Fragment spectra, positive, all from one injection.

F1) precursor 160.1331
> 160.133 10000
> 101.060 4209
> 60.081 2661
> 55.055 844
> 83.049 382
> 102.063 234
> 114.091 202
The ion is C8H18NO2+. Retention time: 0.3 min.
Annotated peaks: 55.055 C4H7+ | 60.081 C3H10N+ | 83.049 C5H7O+ loss of C3H11NO | 101.060 C5H9O2+ loss of C3H9N | 114.091 C6H12NO+ loss of C2H6O | 160.133 C8H18NO2+ precursor

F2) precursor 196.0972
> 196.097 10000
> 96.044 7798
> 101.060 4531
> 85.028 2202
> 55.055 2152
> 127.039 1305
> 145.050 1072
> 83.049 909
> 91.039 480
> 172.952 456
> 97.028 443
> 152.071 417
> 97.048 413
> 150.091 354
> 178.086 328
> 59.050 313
Formula C10H13NO3 ([M+H]+), rings plus double bonds: 5. No structure assigned. Retention time: 0.3 min.
Annotated peaks: 55.055 C4H7+ | 59.050 C3H7O+ | 83.049 C5H7O+ | 85.028 C4H5O2+ | 91.039 C3H7O3+ | 96.044 C5H6NO+ | 97.028 C5H5O2+ loss of C5H9NO | 101.060 C5H9O2+ loss of C5H5NO | 127.039 C6H7O3+ loss of C4H7N | 150.091 C9H12NO+ loss of CH2O2 | 152.071 C8H10NO2+ loss of C2H4O | 178.086 C10H12NO2+ loss of H2O | 196.097 C10H14NO3+ precursor

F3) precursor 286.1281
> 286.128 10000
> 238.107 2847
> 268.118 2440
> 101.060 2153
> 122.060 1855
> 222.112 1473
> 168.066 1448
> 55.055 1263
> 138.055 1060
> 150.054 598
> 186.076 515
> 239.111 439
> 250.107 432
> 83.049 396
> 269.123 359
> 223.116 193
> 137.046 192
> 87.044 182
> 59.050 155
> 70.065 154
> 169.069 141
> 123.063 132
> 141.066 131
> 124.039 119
Best formula C13H19NO6 as [M+H]+; not identified further. Retention time: 0.3 min.
Annotated peaks: 55.055 C4H7+ | 59.050 C3H7O+ | 70.065 C4H8N+ | 83.049 C5H7O+ | 87.044 C4H7O2+ | 101.060 C5H9O2+ | 122.060 C7H8NO+ | 124.039 C6H6NO2+ | 138.055 C7H8NO2+ | 150.054 C8H8NO2+ | 168.066 C8H10NO3+ | 186.076 C8H12NO4+ | 222.112 C12H16NO3+ loss of CH2O2 + H2O | 238.107 C12H16NO4+ loss of CH4O2 | 250.107 C13H16NO4+ loss of 2 H2O | 268.118 C13H18NO5+ loss of H2O | 286.128 C13H20NO6+ precursor

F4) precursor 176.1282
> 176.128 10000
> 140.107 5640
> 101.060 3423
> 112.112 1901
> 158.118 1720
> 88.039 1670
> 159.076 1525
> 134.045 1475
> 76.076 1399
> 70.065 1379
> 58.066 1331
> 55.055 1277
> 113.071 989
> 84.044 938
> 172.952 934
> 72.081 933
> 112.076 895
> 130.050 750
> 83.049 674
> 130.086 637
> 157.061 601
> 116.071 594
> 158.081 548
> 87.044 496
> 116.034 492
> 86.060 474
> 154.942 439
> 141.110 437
Likely formula C8H17NO3 ([M+H]+, ion C8H18NO3+). Retention time: 0.3 min.
Annotated peaks: 55.055 C4H7+ | 58.066 C3H8N+ | 70.065 C4H8N+ | 72.081 C4H10N+ | 76.076 C3H10NO+ | 83.049 C5H7O+ loss of C3H11NO2 | 84.044 C4H6NO+ loss of C4H12O2 | 86.060 C4H8NO+ loss of C4H10O2 | 87.044 C4H7O2+ loss of C4H11NO | 88.039 C3H6NO2+ loss of C5H12O | 101.060 C5H9O2+ loss of C3H9NO | 112.076 C6H10NO+ loss of C2H8O2 | 112.112 C7H14N+ loss of CH2O2 + H2O | 116.071 C5H10NO2+ loss of C3H8O | 130.086 C6H12NO2+ loss of C2H6O | 140.107 C8H14NO+ loss of 2 H2O | 158.118 C8H16NO2+ loss of H2O | 176.128 C8H18NO3+ precursor
Possible structures for C8H17NO3 [M+H]+ (probability): 5-(2-hydroxypropylamino)pentanoic acid, CC(O)CNCCCCC(=O)O: 33% | 5-(1-hydroxypropan-2-ylamino)pentanoic acid, CC(CO)NCCCCC(=O)O: 6% | something else: 61%

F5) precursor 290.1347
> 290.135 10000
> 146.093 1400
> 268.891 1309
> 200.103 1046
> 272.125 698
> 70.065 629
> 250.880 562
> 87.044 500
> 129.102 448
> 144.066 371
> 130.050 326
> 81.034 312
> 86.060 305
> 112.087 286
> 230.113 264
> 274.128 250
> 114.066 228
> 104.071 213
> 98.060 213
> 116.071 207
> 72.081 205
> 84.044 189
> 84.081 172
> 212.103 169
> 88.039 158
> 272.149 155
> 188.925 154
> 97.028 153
The ion is C11H20N3O6+. Retention time: 0.3 min.
Annotated peaks: 70.065 C4H8N+ | 72.081 C4H10N+ | 81.034 C5H5O+ | 84.044 C4H6NO+ | 84.081 C5H10N+ | 86.060 C4H8NO+ | 87.044 C4H7O2+ | 88.039 C3H6NO2+ | 97.028 C5H5O2+ | 98.060 C5H8NO+ | 104.071 C4H10NO2+ | 112.087 C5H10N3+ | 114.066 C4H8N3O+ | 116.071 C5H10NO2+ | 129.102 C6H13N2O+ | 130.050 C5H8NO3+ | 144.066 C6H10NO3+ | 146.093 C5H12N3O2+ | 200.103 C8H14N3O3+ loss of C3H6O3 | 212.103 C9H14N3O3+ loss of C2H6O3 | 230.113 C9H16N3O4+ loss of C2H4O2 | 272.125 C11H18N3O5+ loss of H2O | 290.135 C11H20N3O6+ precursor

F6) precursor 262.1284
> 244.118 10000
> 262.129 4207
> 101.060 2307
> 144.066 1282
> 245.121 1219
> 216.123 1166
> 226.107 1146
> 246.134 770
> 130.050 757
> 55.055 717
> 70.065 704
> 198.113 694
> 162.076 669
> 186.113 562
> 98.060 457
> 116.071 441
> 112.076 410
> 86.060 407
The ion is C11H20NO6+. Retention time: 0.3 min.
Annotated peaks: 55.055 C4H7+ | 70.065 C4H8N+ | 86.060 C4H8NO+ | 98.060 C5H8NO+ | 101.060 C5H9O2+ | 112.076 C6H10NO+ | 116.071 C5H10NO2+ | 130.050 C5H8NO3+ | 144.066 C6H10NO3+ | 162.076 C6H12NO4+ | 186.113 C9H16NO3+ loss of C2H4O3 | 198.113 C10H16NO3+ loss of CH2O2 + H2O | 216.123 C10H18NO4+ loss of CH2O2 | 226.107 C11H16NO4+ loss of 2 H2O | 244.118 C11H18NO5+ loss of H2O | 262.129 C11H20NO6+ precursor

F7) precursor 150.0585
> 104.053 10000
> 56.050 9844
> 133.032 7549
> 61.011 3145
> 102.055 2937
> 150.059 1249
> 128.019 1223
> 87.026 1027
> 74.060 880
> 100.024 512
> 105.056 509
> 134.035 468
Methionine, C5H11NO2S, [M+H]+, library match (level 2). SMILES CSCCC(N)C(=O)O A positional isomer or stereoisomer could give the same spectrum. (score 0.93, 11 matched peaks). Retention time: 0.3 min.
Annotated peaks: 56.050 C3H6N+ loss of C2H6O2S | 61.011 C2H5S+ loss of C3H7NO2 | 74.060 C3H8NO+ loss of C2H4OS | 87.026 C4H7S+ loss of CH5NO2 | 102.055 C4H8NO2+ loss of CH4S | 104.053 C4H10NS+ loss of CH2O2 | 133.032 C5H9O2S+ loss of NH3 | 150.059 C5H12NO2S+ precursor

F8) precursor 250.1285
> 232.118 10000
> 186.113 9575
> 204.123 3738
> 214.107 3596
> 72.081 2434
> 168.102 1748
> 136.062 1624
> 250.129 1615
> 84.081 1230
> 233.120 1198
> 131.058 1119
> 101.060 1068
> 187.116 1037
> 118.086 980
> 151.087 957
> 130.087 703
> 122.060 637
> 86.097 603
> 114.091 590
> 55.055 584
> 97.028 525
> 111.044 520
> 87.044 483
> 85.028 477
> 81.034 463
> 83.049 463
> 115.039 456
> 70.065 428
Likely formula C10H19NO6 ([M+H]+, ion C10H20NO6+). Retention time: 0.3 min.
Annotated peaks: 55.055 C4H7+ | 70.065 C4H8N+ | 72.081 C4H10N+ | 81.034 C5H5O+ | 83.049 C5H7O+ | 84.081 C5H10N+ | 85.028 C4H5O2+ | 86.097 C5H12N+ | 87.044 C4H7O2+ | 97.028 C5H5O2+ | 101.060 C5H9O2+ | 111.044 C6H7O2+ | 114.091 C6H12NO+ | 115.039 C5H7O3+ | 118.086 C5H12NO2+ | 122.060 C7H8NO+ | 130.087 C6H12NO2+ | 168.102 C9H14NO2+ loss of CH6O4 | 186.113 C9H16NO3+ loss of CH2O2 + H2O | 204.123 C9H18NO4+ loss of CH2O2 | 214.107 C10H16NO4+ loss of 2 H2O | 232.118 C10H18NO5+ loss of H2O | 250.129 C10H20NO6+ precursor
Possible structures for C10H19NO6 [M+H]+ (probability): CC(C)C(NCC1(O)OCC(O)C1O)C(=O)O (in silico): 14% | CC(C)C(NCC(=O)C(O)C(O)CO)C(=O)O: 13% | O=C(O)CCCCNCC1(O)OCC(O)C1O: 4% | something else: 69%

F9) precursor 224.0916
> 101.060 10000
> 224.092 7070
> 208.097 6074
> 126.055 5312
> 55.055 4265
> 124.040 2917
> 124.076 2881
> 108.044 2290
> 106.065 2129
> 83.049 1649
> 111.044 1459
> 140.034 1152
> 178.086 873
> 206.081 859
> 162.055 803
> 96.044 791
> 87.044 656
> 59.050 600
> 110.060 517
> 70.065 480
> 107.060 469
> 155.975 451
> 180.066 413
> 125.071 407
The ion is C11H14NO4+. Retention time: 0.3 min.
Annotated peaks: 55.055 C4H7+ | 59.050 C3H7O+ | 70.065 C4H8N+ | 83.049 C5H7O+ | 87.044 C4H7O2+ | 96.044 C5H6NO+ | 101.060 C5H9O2+ | 106.065 C7H8N+ | 108.044 C6H6NO+ | 110.060 C6H8NO+ | 111.044 C6H7O2+ | 124.040 C6H6NO2+ | 124.076 C7H10NO+ | 126.055 C6H8NO2+ loss of C5H6O2 | 140.034 C6H6NO3+ loss of C5H8O | 162.055 C9H8NO2+ loss of C2H6O2 | 178.086 C10H12NO2+ loss of CH2O2 | 180.066 C9H10NO3+ loss of C2H4O | 206.081 C11H12NO3+ loss of H2O | 224.092 C11H14NO4+ precursor

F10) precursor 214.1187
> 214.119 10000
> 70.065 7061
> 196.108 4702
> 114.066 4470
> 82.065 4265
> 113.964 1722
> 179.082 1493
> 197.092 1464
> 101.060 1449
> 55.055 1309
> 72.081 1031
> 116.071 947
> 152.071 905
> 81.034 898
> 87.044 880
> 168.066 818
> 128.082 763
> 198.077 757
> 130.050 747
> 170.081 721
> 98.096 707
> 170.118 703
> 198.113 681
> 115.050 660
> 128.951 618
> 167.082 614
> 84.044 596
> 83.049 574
The ion is C9H16N3O3+. Retention time: 0.4 min.
Annotated peaks: 55.055 C4H7+ | 70.065 C4H8N+ | 72.081 C4H10N+ | 81.034 C5H5O+ | 82.065 C5H8N+ | 83.049 C5H7O+ | 84.044 C4H6NO+ | 87.044 C4H7O2+ | 98.096 C6H12N+ | 101.060 C5H9O2+ | 114.066 C4H8N3O+ | 115.050 C4H7N2O2+ loss of C5H9NO | 128.082 C5H10N3O+ loss of C4H6O2 | 130.050 C5H8NO3+ loss of C4H8N2 | 152.071 C8H10NO2+ loss of CH6N2O | 167.082 C8H11N2O2+ loss of CH5NO | 168.066 C8H10NO3+ loss of CH6N2 | 170.081 C8H12NO3+ loss of CH4N2 | 179.082 C9H11N2O2+ loss of H2O + NH3 | 196.108 C9H14N3O2+ loss of H2O | 197.092 C9H13N2O3+ loss of NH3 | 214.119 C9H16N3O3+ precursor

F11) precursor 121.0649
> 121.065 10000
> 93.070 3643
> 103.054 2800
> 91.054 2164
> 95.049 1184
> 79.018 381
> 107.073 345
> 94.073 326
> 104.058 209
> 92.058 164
The ion is C8H9O+. Retention time: 0.4 min.
Annotated peaks: 79.018 C5H3O+ loss of C3H6 | 91.054 C7H7+ loss of CH2O | 93.070 C7H9+ loss of CO | 95.049 C6H7O+ loss of C2H2 | 103.054 C8H7+ loss of H2O | 121.065 C8H9O+ precursor

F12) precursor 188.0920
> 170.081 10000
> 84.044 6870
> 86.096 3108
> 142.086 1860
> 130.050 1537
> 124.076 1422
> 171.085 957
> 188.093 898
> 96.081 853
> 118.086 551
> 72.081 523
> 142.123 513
The ion is C8H14NO4+. Class: Carboxylic acids and derivatives. Retention time: 0.4 min.
Annotated peaks: 72.081 C4H10N+ | 84.044 C4H6NO+ | 86.096 C5H12N+ | 96.081 C6H10N+ loss of C2H4O4 | 118.086 C5H12NO2+ loss of C3H2O2 | 124.076 C7H10NO+ loss of CH2O2 + H2O | 130.050 C5H8NO3+ loss of C3H6O | 142.086 C7H12NO2+ loss of CH2O2 | 170.081 C8H12NO3+ loss of H2O | 188.093 C8H14NO4+ precursor

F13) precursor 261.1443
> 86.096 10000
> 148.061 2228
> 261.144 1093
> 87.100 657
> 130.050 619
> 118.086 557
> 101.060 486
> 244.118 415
Tentative: Leu-Glu (C11H20N2O5, [M+H]+), CC(C)CC(N)C(=O)NC(CCC(=O)O)C(=O)O, or a close isomer. Retention time: 0.4 min.
Annotated peaks: 86.096 C5H12N+ | 118.086 C5H12NO2+ | 130.050 C5H8NO3+ | 148.061 C5H10NO4+ | 261.144 C11H21N2O5+ precursor

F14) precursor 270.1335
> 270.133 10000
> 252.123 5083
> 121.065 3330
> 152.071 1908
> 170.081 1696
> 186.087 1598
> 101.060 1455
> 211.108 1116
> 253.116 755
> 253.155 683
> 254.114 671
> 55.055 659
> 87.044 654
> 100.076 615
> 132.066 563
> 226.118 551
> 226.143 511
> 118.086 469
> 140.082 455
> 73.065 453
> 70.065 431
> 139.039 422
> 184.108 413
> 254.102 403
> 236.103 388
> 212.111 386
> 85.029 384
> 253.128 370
The ion is C13H20NO5+. Retention time: 0.4 min.
Annotated peaks: 55.055 C4H7+ | 70.065 C4H8N+ | 73.065 C4H9O+ | 85.029 C4H5O2+ | 87.044 C4H7O2+ | 100.076 C5H10NO+ | 101.060 C5H9O2+ | 118.086 C5H12NO2+ | 121.065 C8H9O+ | 132.066 C5H10NO3+ | 139.039 C7H7O3+ | 152.071 C8H10NO2+ | 170.081 C8H12NO3+ | 226.143 C12H20NO3+ loss of CO2 | 252.123 C13H18NO4+ loss of H2O | 254.102 C12H16NO5+ loss of CH4 | 270.133 C13H20NO5+ precursor

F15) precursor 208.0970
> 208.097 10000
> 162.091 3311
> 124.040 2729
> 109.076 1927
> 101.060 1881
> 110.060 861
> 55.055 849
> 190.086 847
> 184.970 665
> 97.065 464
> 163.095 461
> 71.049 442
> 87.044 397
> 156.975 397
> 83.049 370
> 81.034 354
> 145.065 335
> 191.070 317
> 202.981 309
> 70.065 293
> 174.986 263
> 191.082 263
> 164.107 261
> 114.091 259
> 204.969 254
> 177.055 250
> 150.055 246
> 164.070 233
The ion is C11H14NO3+. Retention time: 0.4 min.
Annotated peaks: 55.055 C4H7+ | 70.065 C4H8N+ | 71.049 C4H7O+ | 81.034 C5H5O+ | 83.049 C5H7O+ | 87.044 C4H7O2+ | 97.065 C6H9O+ | 101.060 C5H9O2+ | 110.060 C6H8NO+ loss of C5H6O2 | 124.040 C6H6NO2+ loss of C5H8O | 145.065 C10H9O+ loss of CH5NO2 | 150.055 C8H8NO2+ loss of C3H6O | 162.091 C10H12NO+ loss of CH2O2 | 164.070 C9H10NO2+ loss of C2H4O | 164.107 C10H14NO+ loss of CO2 | 177.055 C10H9O3+ loss of CH5N | 190.086 C11H12NO2+ loss of H2O | 191.070 C11H11O3+ loss of NH3 | 208.097 C11H14NO3+ precursor

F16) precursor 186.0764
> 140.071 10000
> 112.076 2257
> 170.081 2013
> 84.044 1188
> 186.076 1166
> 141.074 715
The ion is C8H12NO4+. Retention time: 0.4 min.
Annotated peaks: 84.044 C4H6NO+ | 112.076 C6H10NO+ loss of C2H2O3 | 140.071 C7H10NO2+ loss of CH2O2 | 186.076 C8H12NO4+ precursor
Possible structures for C8H11NO4 [M+H]+ (probability): 1-(2-oxopropanoyl)pyrrolidine-2-carboxylic acid, CC(=O)C(=O)N1CCCC1C(=O)O: 23% | something else: 77%

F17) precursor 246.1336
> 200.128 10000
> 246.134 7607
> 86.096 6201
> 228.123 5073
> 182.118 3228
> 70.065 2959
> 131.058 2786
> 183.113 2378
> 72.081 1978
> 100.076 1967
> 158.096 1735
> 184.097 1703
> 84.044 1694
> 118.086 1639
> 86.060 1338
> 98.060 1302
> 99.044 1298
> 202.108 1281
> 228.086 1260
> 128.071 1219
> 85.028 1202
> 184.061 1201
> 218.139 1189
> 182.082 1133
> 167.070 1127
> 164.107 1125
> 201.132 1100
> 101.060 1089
Likely formula C11H19NO5 ([M+H]+, ion C11H20NO5+). Retention time: 0.4 min.
Annotated peaks: 70.065 C4H8N+ | 72.081 C4H10N+ | 84.044 C4H6NO+ | 85.028 C4H5O2+ | 86.060 C4H8NO+ | 86.096 C5H12N+ | 98.060 C5H8NO+ | 99.044 C5H7O2+ | 100.076 C5H10NO+ | 101.060 C5H9O2+ | 118.086 C5H12NO2+ | 128.071 C6H10NO2+ | 164.107 C10H14NO+ loss of CH6O4 | 167.070 C9H11O3+ loss of C2H9NO2 | 182.082 C9H12NO3+ loss of C2H8O2 | 182.118 C10H16NO2+ loss of CH2O2 + H2O | 184.061 C8H10NO4+ loss of C3H10O | 184.097 C9H14NO3+ loss of C2H6O2 | 200.128 C10H18NO3+ loss of CH2O2 | 202.108 C9H16NO4+ loss of C2H4O | 218.139 C10H20NO4+ loss of CO | 228.123 C11H18NO4+ loss of H2O | 246.134 C11H20NO5+ precursor

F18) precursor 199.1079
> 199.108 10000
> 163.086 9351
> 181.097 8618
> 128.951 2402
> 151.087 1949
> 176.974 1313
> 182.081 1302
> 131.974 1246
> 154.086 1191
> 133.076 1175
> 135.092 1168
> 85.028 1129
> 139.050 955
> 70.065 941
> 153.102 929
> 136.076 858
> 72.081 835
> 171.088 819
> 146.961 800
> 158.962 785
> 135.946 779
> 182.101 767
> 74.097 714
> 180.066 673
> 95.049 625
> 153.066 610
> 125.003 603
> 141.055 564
Likely formula C9H14N2O3 ([M+H]+, ion C9H15N2O3+). Retention time: 0.4 min.
Annotated peaks: 70.065 C4H8N+ | 72.081 C4H10N+ | 74.097 C4H12N+ | 85.028 C4H5O2+ | 95.049 C6H7O+ | 133.076 C8H9N2+ loss of CH6O3 | 135.092 C8H11N2+ loss of CH2O2 + H2O | 136.076 C8H10NO+ loss of CH5NO2 | 139.050 C6H7N2O2+ loss of C3H8O | 141.055 C7H9O3+ loss of C2H6N2 | 151.087 C8H11N2O+ loss of CH4O2 | 153.066 C7H9N2O2+ loss of C2H6O | 153.102 C8H13N2O+ loss of CH2O2 | 154.086 C8H12NO2+ loss of CH3NO | 163.086 C9H11N2O+ loss of 2 H2O | 181.097 C9H13N2O2+ loss of H2O | 182.081 C9H12NO3+ loss of NH3 | 199.108 C9H15N2O3+ precursor
Possible structures for C9H14N2O3 [M+H]+ (probability): 2-Methyl-3-(2',3',4'-trihydroxybutyl)pyrazine, Cc1nccnc1CC(O)C(O)CO: 6% | OCCc1cnc(CCO)c(CO)n1 (in silico): 5% | something else: 89%

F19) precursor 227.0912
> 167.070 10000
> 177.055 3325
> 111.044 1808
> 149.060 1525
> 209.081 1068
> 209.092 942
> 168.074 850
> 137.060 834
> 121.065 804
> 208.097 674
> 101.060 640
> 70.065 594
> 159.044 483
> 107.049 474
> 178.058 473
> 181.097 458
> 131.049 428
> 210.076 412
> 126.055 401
Likely formula C11H14O5 ([M+H]+, ion C11H15O5+). Retention time: 0.4 min.
Annotated peaks: 101.060 C5H9O2+ | 107.049 C7H7O+ | 111.044 C6H7O2+ | 121.065 C8H9O+ | 131.049 C9H7O+ loss of C2H8O4 | 137.060 C8H9O2+ loss of C3H6O3 | 149.060 C9H9O2+ loss of C2H6O3 | 159.044 C10H7O2+ loss of CH8O3 | 167.070 C9H11O3+ loss of C2H4O2 | 177.055 C10H9O3+ loss of CH6O2 | 209.081 C11H13O4+ loss of H2O

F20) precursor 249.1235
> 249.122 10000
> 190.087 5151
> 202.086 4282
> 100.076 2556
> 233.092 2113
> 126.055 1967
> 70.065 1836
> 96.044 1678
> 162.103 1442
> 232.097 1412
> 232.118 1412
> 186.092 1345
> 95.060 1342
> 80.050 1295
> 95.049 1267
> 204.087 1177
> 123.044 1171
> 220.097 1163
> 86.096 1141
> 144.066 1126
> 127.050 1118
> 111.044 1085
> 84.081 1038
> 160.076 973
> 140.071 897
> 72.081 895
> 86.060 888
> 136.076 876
Best ion formula, uncertain: C13H17N2O3+. Retention time: 0.4 min.
Annotated peaks: 70.065 C4H8N+ | 72.081 C4H10N+ | 80.050 C5H6N+ | 84.081 C5H10N+ | 86.060 C4H8NO+ | 86.096 C5H12N+ | 95.049 C6H7O+ | 95.060 C5H7N2+ | 96.044 C5H6NO+ | 100.076 C5H10NO+ | 111.044 C6H7O2+ | 123.044 C7H7O2+ | 126.055 C6H8NO2+ | 127.050 C5H7N2O2+ | 136.076 C8H10NO+ | 140.071 C7H10NO2+ | 144.066 C6H10NO3+ | 160.076 C10H10NO+ loss of C3H7NO2 | 186.092 C12H12NO+ loss of CH5NO2 | 190.087 C11H12NO2+ loss of C2H5NO | 202.086 C12H12NO2+ loss of CH5NO | 220.097 C12H14NO3+ loss of CH3N | 232.097 C13H14NO3+ loss of NH3 | 233.092 C12H13N2O3+ loss of CH4 | 249.122 C13H17N2O3+ precursor

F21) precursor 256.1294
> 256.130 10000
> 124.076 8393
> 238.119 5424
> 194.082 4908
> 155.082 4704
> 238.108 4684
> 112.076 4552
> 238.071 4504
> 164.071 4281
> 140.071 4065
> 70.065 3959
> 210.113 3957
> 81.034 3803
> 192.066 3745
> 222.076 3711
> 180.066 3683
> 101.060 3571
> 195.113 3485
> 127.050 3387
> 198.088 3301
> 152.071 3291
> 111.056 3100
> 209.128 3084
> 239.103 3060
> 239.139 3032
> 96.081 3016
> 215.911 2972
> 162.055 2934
Best ion formula, uncertain: C11H18N3O4+. Retention time: 0.5 min.
Annotated peaks: 70.065 C4H8N+ | 81.034 C5H5O+ | 96.081 C6H10N+ | 101.060 C5H9O2+ | 111.056 C5H7N2O+ | 112.076 C6H10NO+ | 124.076 C7H10NO+ | 127.050 C5H7N2O2+ | 140.071 C7H10NO2+ | 152.071 C8H10NO2+ | 155.082 C7H11N2O2+ | 162.055 C9H8NO2+ loss of C2H10N2O2 | 164.071 C9H10NO2+ loss of C2H8N2O2 | 180.066 C9H10NO3+ loss of C2H8N2O | 192.066 C10H10NO3+ loss of CH8N2O | 194.082 C10H12NO3+ loss of CH6N2O | 195.113 C10H15N2O2+ loss of CH3NO2 | 198.088 C8H12N3O3+ loss of C3H6O | 238.119 C11H16N3O3+ loss of H2O | 239.103 C11H15N2O4+ loss of NH3 | 256.130 C11H18N3O4+ precursor

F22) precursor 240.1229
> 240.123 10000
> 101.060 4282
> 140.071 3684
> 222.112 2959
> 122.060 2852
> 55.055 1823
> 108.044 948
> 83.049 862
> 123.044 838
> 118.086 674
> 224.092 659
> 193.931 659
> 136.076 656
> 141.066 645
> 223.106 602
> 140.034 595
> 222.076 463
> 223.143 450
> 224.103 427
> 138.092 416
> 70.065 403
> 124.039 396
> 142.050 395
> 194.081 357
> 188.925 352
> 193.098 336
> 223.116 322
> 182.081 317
The ion is C12H18NO4+. Retention time: 0.5 min.
Annotated peaks: 55.055 C4H7+ | 70.065 C4H8N+ | 83.049 C5H7O+ | 101.060 C5H9O2+ | 108.044 C6H6NO+ | 118.086 C5H12NO2+ | 122.060 C7H8NO+ | 123.044 C7H7O2+ | 124.039 C6H6NO2+ | 136.076 C8H10NO+ | 138.092 C8H12NO+ | 140.034 C6H6NO3+ | 140.071 C7H10NO2+ | 142.050 C6H8NO3+ loss of C6H10O | 182.081 C9H12NO3+ loss of C3H6O | 194.081 C10H12NO3+ loss of C2H6O | 222.112 C12H16NO3+ loss of H2O | 224.092 C11H14NO4+ loss of CH4 | 240.123 C12H18NO4+ precursor
